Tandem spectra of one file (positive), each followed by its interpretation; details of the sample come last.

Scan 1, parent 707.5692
55.055   2, 57.070   5 <C4H9+>, 60.045   6 <C2H6NO+>, 67.055   7 <C5H7+>, 69.070   6 <C5H9+>, 81.070   10 <C6H9+>, 83.086   8 <C6H11+>, 84.044   4 <C4H6NO+>, 89.060   6, 95.085   11 <C7H11+>, 97.101   4 <C7H13+>, 109.101   6 <C8H13+>, 124.937   2, 167.980   2, 184.073   23 <C5H15NO4P+>, 185.077   5, 280.300   7 <C19H38N+>, 322.310   11 <C21H40NO+>, 340.321   22 <C21H42NO2+>, 548.538   7 <C36H70NO2+>, 566.551   100 <C36H72NO3+>, 567.554   15
Interpretation: The ion is C38H80N2O7P+. Estimated probability 0.99. RT 7.4 min.

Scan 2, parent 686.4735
57.070   3, 67.055   4 <C5H7+>, 69.070   6 <C5H9+>, 71.086   7 <C5H11+>, 81.070   6 <C6H9+>, 85.101   3, 89.060   17, 95.085   6 <C7H11+>, 97.101   4, 109.101   4, 120.966   80, 133.086   6, 164.008   100 <C2H8NNaO4P+>, 174.904   3, 318.987   3, 523.470   5, 545.454   16 <C33H62NaO4+>
Interpretation: C35H70NNaO8P+; most likely C35H70NO8P as [M+Na]+. No structure assigned. Class: Glycerophospholipids. Estimated probability 0.93. RT 7.6 min.

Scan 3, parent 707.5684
55.055   3, 57.070   2, 60.045   7 <C2H6NO+>, 67.054   5 <C5H7+>, 69.070   6 <C5H9+>, 81.070   12 <C6H9+>, 83.085   6 <C6H11+>, 84.044   6 <C4H6NO+>, 86.096   6 <C5H12N+>, 89.060   7, 95.086   11 <C7H11+>, 97.101   5 <C7H13+>, 109.101   3, 184.073   57 <C5H15NO4P+>, 185.076   9, 280.299   7 <C19H38N+>, 298.308   3, 322.310   9 <C21H40NO+>, 340.321   16 <C21H42NO2+>, 548.539   7 <C36H70NO2+>, 566.550   100 <C36H72NO3+>, 567.554   16
Interpretation: The ion is C38H80N2O7P+. Estimated probability 0.92. RT 7.9 min.

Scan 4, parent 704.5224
57.070   3, 59.050   3, 60.081   3, 67.055   2, 69.070   3, 71.086   3, 81.070   4, 83.086   2, 86.097   12 <C5H12N+>, 87.044   2, 89.060   7, 95.086   7 <C7H11+>, 109.101   3, 123.116   2, 125.000   4 <C2H6O4P+>, 133.086   3, 184.073   100 <C5H15NO4P+>, 563.501   12 <C36H67O4+>, 564.511   3
Interpretation: The ion is C38H75NO8P+. Class: Glycerophospholipids. Estimated probability 1.00. RT 8.2 min.

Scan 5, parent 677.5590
55.055   2, 57.070   8 <C4H9+>, 67.055   6 <C5H7+>, 69.070   7 <C5H9+>, 71.086   5 <C5H11+>, 81.070   10 <C6H9+>, 83.086   5 <C6H11+>, 85.101   4, 95.086   12 <C7H11+>, 97.101   4, 109.101   6 <C8H13+>, 123.117   4, 256.263   5 <C16H34NO+>, 280.299   2, 518.530   2, 536.540   100 <C35H70NO2+>, 537.486   13, 537.545   14
Interpretation: C37H78N2O6P+; most likely C37H77N2O6P as [M+H]+. No structure assigned. Class: Organic phosphoric acids and derivatives. Estimated probability 0.96. RT 8.5 min.

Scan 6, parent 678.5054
55.055   15 <C4H7+>, 57.070   47 <C4H9+>, 67.055   19 <C5H7+>, 69.070   29 <C5H9+>, 71.086   39 <C5H11+>, 81.070   49 <C6H9+>, 83.086   31 <C6H11+>, 85.101   32 <C6H13+>, 95.085   70 <C7H11+>, 97.101   23 <C7H13+>, 109.101   37 <C8H13+>, 111.117   11 <C8H15+>, 123.116   16 <C9H15+>, 137.132   10 <C10H17+>, 239.236   4 <C16H31O+>, 256.264   5 <C16H34NO+>, 268.263   11 <C17H34NO+>, 280.264   4, 536.539   90 <C35H70NO2+>, 537.486   100 <C34H65O4+>, 537.547   36, 538.484   21 <C33H64NO4+>
Interpretation: PE 31:0, C36H72NO8P, [M+H]+; phosphatidylethanolamine by its class-specific fragments. RT 8.6 min.

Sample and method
Instrument: Q Exactive
Study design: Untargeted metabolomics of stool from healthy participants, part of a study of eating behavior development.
Method: C18 RP-UHPLC, Q Exactive, positive mode
Run type: blank
Data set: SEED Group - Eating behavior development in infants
